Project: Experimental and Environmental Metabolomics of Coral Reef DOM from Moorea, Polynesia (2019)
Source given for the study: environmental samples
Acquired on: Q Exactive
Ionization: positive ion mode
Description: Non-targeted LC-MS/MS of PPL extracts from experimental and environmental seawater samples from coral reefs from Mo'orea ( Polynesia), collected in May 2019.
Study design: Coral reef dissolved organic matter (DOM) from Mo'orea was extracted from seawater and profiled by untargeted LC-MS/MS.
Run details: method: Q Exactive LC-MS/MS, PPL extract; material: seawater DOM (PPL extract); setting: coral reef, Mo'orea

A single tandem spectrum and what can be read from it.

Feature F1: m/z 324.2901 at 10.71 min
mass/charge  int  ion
79.0546  9  C6H7+
81.0701  100  C6H9+
83.0857  25  C6H11+
91.0543  10  C7H7+
93.0700  14  C7H9+
95.0857  78  C7H11+
97.1014  12  C7H13+
100.1120  14
107.0856  11  C8H11+
109.1013  42  C8H13+
121.1012  15  C9H13+
123.1169  46  C9H15+
127.0754  18  C7H11O2+
133.0648  14  C9H9O+
133.1014  30  C10H13+
134.0684  10
135.1171  14  C10H15+
137.1326  19  C10H17+
141.1276  31  C9H17O+
149.1327  20  C11H17+
156.1020  28  C8H14NO2+
238.1806  22  C14H24NO2+ (loss of C6H14)
283.2094  91
289.2529  17  C20H33O+ (loss of H2O + NH3)
292.1413  24
301.0598  64
306.2209  21
307.2634  88  C20H35O2+ (loss of NH3)

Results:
F1 (324.2901): Ion formula C20H38NO2+; adduct and structure open.
